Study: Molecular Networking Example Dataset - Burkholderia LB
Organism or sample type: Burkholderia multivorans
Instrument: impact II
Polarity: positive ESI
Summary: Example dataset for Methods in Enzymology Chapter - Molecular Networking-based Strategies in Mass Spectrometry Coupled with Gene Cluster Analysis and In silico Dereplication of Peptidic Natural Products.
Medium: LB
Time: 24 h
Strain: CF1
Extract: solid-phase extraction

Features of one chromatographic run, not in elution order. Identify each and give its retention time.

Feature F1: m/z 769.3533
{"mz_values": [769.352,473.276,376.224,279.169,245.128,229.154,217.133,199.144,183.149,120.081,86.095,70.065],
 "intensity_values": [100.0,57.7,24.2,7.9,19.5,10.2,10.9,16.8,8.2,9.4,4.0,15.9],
 "annotation": ["C39H50N6NaO9+ (precursor)","","","","","","","","","C8H10N+","C5H12N+","C4H8N+"]}
Feature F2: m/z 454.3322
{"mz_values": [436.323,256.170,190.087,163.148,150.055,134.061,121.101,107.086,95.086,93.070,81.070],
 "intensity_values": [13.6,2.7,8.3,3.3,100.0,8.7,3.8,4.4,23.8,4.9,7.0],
 "annotation": ["C29H42NO2+","","C11H12NO2+","","C8H8NO2+","C8H8NO+","","C8H11+","C7H11+","C7H9+","C6H9+"]}
Feature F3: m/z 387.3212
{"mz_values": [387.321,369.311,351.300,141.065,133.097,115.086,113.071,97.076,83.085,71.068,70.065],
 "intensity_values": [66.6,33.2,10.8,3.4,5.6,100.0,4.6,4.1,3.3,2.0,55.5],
 "annotation": ["C21H43N2O4+ (precursor)","C21H41N2O3+","C21H39N2O2+","","C5H13N2O2+","C5H11N2O+","C5H9N2O+","","C6H11+","","C4H8N+"]}
Feature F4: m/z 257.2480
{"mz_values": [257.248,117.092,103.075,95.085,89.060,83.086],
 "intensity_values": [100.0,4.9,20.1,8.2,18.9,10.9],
 "annotation": ["C16H33O2+ (precursor)","C6H13O2+","C5H11O2+","C7H11+","","C6H11+"]}
Feature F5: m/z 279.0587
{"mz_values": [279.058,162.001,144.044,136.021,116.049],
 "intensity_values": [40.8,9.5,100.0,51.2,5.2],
 "annotation": ["C16H11N2OS+ (precursor)","","C9H6NO+","C7H6NS+","C8H6N+"]}
Feature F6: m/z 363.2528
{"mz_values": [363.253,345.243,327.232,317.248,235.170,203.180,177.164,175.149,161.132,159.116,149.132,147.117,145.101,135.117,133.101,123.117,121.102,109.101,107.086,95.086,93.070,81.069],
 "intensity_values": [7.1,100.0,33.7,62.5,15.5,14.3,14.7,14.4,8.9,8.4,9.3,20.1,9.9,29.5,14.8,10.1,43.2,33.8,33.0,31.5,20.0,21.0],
 "annotation": ["C22H35O4+ (precursor)","C22H33O3+","C22H31O2+","C21H33O2+","C15H23O2+","C15H23+","C13H21+","C13H19+","C12H17+","C12H15+","C11H17+","C11H15+","C11H13+","C10H15+","C10H13+","C9H15+","C9H13+","C8H13+","C8H11+","C7H11+","C7H9+","C6H9+"]}
Feature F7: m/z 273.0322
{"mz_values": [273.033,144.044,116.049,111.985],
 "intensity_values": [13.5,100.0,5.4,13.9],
 "annotation": ["C13H9N2O3S+ (precursor)","C9H6NO+","C8H6N+","C4H2NOS+"]}
Feature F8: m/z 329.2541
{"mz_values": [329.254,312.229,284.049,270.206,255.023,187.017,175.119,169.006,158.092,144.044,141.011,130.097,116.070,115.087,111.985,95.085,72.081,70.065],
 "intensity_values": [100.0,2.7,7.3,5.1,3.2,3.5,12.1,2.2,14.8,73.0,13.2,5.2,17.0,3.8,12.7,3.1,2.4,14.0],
 "annotation": ["C16H33N4O3+ (precursor)","","","C15H28NO3+","","","C6H15N4O2+","","C6H12N3O2+","C9H6NO+","","C5H12N3O+","C5H10NO2+","C5H11N2O+","","C7H11+","","C4H8N+"]}
Feature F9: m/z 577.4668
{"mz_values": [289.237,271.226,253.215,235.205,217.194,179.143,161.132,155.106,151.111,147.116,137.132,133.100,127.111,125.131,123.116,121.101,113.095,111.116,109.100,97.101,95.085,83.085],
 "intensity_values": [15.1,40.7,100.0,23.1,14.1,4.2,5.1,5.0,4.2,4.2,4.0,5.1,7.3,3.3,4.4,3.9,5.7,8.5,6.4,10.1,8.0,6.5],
 "annotation": ["C16H33O4+","C16H31O3+","C16H29O2+","C16H27O+","C16H25+","C12H19O+","C12H17+","C9H15O2+","C10H15O+","C11H15+","","C10H13+","C8H15O+","","C9H15+","","C7H13O+","C8H15+","C8H13+","C7H13+","C7H11+","C6H11+"]}

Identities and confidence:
F1 (769.3533): Ion C39H50N6NaO9+, likely [M+Na]+ of C39H50N6O9; structure open. This ion alone may not settle the call. Estimated probability 0.91. RT = 7.0 min
F2 (454.3322): Ion C29H44NO3+, likely [M+H]+ of C29H43NO3; structure open. Estimated probability 0.91. RT = 13.5 min
F3 (387.3212): [M+H]+ of C21H42N2O4. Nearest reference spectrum 3-hydroxyhexadecanoyl ornithine, CCCCCCCCCCCCCC(O)CC(=O)NC(CCCN)C(=O)O; the fit is partial, so an isomer is as likely. The spectrum does not place double bonds or branches. RT = 10.3 min
F4 (257.2480): C16H32O2, seen as [M+H]+. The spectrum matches Ethyl myristate, CCCCCCCCCCCCCC(=O)OCC (MSI level 2). Lipid shorthand: FA 14:0 ethyl ester. Chain isomers are possible. Class: Lipids and lipid-like molecules / Fatty Acyls. RT = 15.8 min
F5 (279.0587): Ion C16H11N2OS+, likely [M+H]+ of C16H10N2OS; structure open. RT = 10.9 min.
Chance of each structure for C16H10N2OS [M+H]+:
O=C(c1nc2ccccc2s1)c1c[nH]c2ccccc12 (in silico) (0.21)
none of these (0.79)
F6 (363.2528): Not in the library, but it fragments like copalic acid (C=C1CCC2C(C)(C)CCCC2(C)C1CCC(C)=CC(=O)O) offset by +58.0055 = +C2H2O2. That gives C22H34O4 ([M+H]+). The formula is firmer than the structure. RT = 12.3 min
F7 (273.0322): Ion C13H9N2O3S+, likely [M+H]+ of C13H8N2O3S; structure open. Class: Indoles and derivatives. Estimated probability 0.98. RT = 7.5 min.
Chance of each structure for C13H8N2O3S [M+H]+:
Indolokine A5, O=C(O)c1csc(C(=O)c2c[nH]c3ccccc23)n1 (0.48)
1H-indole-3-carbonyl 1,3-thiazole-4-carboxylate, O=C(OC(=O)c1c[nH]c2ccccc12)c1cscn1 (0.08)
none of these (0.44)
F8 (329.2541): Ion C16H33N4O3+, likely [M+H]+ of C16H32N4O3; structure open. Class: Carboxylic acids and derivatives. RT = 7.3 min.
Chance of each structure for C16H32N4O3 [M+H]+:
C10:0 N-Acyl Arginine, CCCCCCCCCC(=O)NC(CCCNC(=N)N)C(=O)O (in silico) (0.13)
none of these (0.87)
F9 (577.4668): Ion formula C32H65O8+; adduct and structure open. RT = 9.2 min
